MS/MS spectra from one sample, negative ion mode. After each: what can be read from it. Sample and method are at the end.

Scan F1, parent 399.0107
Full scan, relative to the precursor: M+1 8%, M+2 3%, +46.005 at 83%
96.9698/100[H2O4P-]  78.9592/73[O3P-]  399.0108/24[C8H17O14P2- precursor]  301.0334/14[C8H14O10P- loss of H3PO4]  158.9258/11  229.0117/10[C5H10O8P- loss of C3H7O6P]  202.9328/10  176.9366/7  303.8082/4  150.9808/3
What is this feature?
Likely formula C8H18O14P2 ([M-H]-, ion C8H17O14P2-). Likely class: Organooxygen compounds. RT = 0.6 min CE 40.
Possible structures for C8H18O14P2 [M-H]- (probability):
O=C(C(O)C(O)COP(=O)(O)O)C(O)C(O)C(O)COP(=O)(O)O (in silico) 0.19
O=P(O)(O)OCC(O)C(O)C1OC(OP(=O)(O)O)C(O)C(O)C1O 0.04
other 0.77

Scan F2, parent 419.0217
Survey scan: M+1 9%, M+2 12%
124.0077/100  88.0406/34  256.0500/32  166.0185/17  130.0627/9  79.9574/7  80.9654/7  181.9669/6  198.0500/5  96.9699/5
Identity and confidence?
No confident match or formula. RT = 0.7 min CE 40.

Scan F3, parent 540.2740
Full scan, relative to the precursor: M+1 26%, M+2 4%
78.9592/100[O3P-]  101.0246/91[C4H5O3-]  343.2294/84[C22H31O3- loss of C5H12NO5P]  214.0491/53[C5H13NO6P-]  540.2759/47[C27H43NO8P- precursor]  196.0386/43[C5H11NO5P-]  140.0122/36[C2H7NO4P-]  71.0505/30[C4H7O-]  281.2271/21[C21H29-]  208.9771/19
Annotation?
The ion is C27H43NO8P-. RT = 9.3 min CE 40.

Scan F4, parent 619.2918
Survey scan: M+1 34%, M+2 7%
152.9963/100[C3H6O5P-]  619.2921/76[C29H48O12P- precursor]  78.9591/61[O3P-]  303.2335/37[C20H31O2-]  241.0122/31[C6H10O8P-]  315.0490/15[C9H16O10P-]  223.0016/13[C6H8O7P-]  96.9698/12[H2O4P-]  259.2433/4[C19H31-]  59.0138/4[C2H3O2-]
What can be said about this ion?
lysophosphatidylinositol; LPI 20:4; C29H49O12P; [M-H]-. Double-bond position and branching are not determined. RT = 9.5 min CE 40.

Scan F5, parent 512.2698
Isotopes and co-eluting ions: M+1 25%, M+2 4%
512.2698/100[C26H42NO7S- precursor]  79.9576/27  106.9810/9[C2H3O3S-]  303.7994/9  124.0076/8[C2H6NO3S-]  80.9652/6[HO3S-]  208.9819/6  56.9203/4  75.9737/4  443.8186/4
Which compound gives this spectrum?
Likely formula C26H43NO7S ([M-H]-, ion C26H42NO7S-). RT = 7.0 min CE 40.
Possible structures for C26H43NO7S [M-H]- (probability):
CC(C=CC(=O)NCCS(=O)(=O)O)C1CCC2C3C(O)C(O)C4CC(O)CCC4(C)C3CCC12C 0.09
CC(CCC(=O)NCCS(=O)(=O)O)C1CCC2C3C(O)C=C4CC(O)CCC4(C)C3CC(O)C12C (in silico) 0.04
other 0.87

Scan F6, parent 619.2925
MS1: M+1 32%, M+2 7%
152.9963/100[C3H6O5P-]  78.9592/71[O3P-]  619.2921/64[C29H48O12P- precursor]  303.2334/34[C20H31O2-]  241.0123/28[C6H10O8P-]  315.0492/16[C9H16O10P-]  96.9698/12[H2O4P-]  223.0017/11[C6H8O7P-]  59.0139/5[C2H3O2-]  259.2432/4[C19H31-]
Identity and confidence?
Lipid: LPI 20:4 (C29H49O12P, [M-H]-). RT = 9.4 min CE 40.

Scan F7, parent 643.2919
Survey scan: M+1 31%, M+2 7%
152.9963/100[C3H6O5P-]  78.9592/84[O3P-]  643.2919/74[C31H48O12P- precursor]  241.0123/33[C6H10O8P-]  327.2336/18[C22H31O2-]  315.0493/17[C9H16O10P-]  96.9699/14[H2O4P-]  223.0015/11[C6H8O7P-]  283.2440/7[C21H31-]  303.8047/4
What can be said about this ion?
Level 3: LPI 22:6 | C31H49O12P | [M-H]-. Double-bond position and branching are not determined. RT = 9.4 min CE 40.

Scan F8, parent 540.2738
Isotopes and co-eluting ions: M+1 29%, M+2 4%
78.9592/100[O3P-]  83.0504/70[C5H7O-]  343.2287/66[C22H31O3- loss of C5H12NO5P]  540.2732/64[C27H43NO8P- precursor]  196.0383/52[C5H11NO5P-]  140.0124/27[C2H7NO4P-]  214.0489/23[C5H13NO6P-]  127.0404/19[C6H7O3-]  281.2279/14[C21H29-]  121.1026/11[C9H13-]
What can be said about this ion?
The ion is C27H43NO8P-. RT = 9.0 min CE 40.

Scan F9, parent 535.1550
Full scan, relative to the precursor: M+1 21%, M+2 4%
135.0316/100[C5H3N4O-]  267.0738/50  208.9740/5  303.8050/5  208.9843/5  468.2075/3  457.2045/3  258.3012/3  401.9848/3  379.8861/3
Best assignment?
The ion is C20H23N8O10-. RT = 1.9 min CE 40.

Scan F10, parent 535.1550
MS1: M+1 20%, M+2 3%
135.0316/100[C5H3N4O-]  267.0738/70  303.7916/10  303.8105/10  208.9783/9  72.0323/5  356.7826/5  72.9821/5  518.6711/5
What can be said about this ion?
The ion is C20H23N8O10-. RT = 1.9 min CE 40.

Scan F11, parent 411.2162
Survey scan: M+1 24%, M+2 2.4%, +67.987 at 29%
343.2284/100[C22H31O3- loss of CHNaO2]  393.2348/82  281.2283/37[C21H29- loss of C2H3NaO5]  233.1554/22[C15H21O2- loss of C8H11NaO3]  208.9746/21  325.2183/21[C22H29O2- loss of CH3NaO3]  303.8017/19  411.2169/19[C23H32NaO5- precursor]  365.2101/17[C22H30NaO3- loss of CH2O2]  375.2236/17
What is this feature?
The ion is C23H32NaO5-. This ion alone may not settle the call. RT = 9.0 min CE 40.

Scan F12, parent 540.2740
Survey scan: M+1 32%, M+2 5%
343.2289/100[C22H31O3- loss of C5H12NO5P]  540.2737/98[C27H43NO8P- precursor]  78.9591/79[O3P-]  196.0387/44[C5H11NO5P-]  281.2287/32[C21H29-]  140.0123/28[C2H7NO4P-]  193.1238/27[C12H17O2-]  325.2184/22[C22H29O2-]  208.9793/19  303.7987/18
Annotation?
The ion is C27H43NO8P-. RT = 8.9 min CE 40.

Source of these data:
Source: Homo sapiens
Acquired on: Thermo Q Exactive HF-X Orbitrap
Preparation in this study: Cells extracted with methanol:acetonitrile:water (2:2:1), dried, reconstituted in 50% methanol; UPLC BEH C18, positive and negative ESI, Q Exactive HF-X, full scan 70-1050 m/z with data-dependent MS/MS.
Treatment: untreated control
Method: reversed phase C18, negative mode
Material: monocytes (cultured cells)
Run details: chromatography: Reversed phase; ACQUITY UPLC BEH C18 (100 x 2.1mm,1.7um); sample source: Cultured cells
Data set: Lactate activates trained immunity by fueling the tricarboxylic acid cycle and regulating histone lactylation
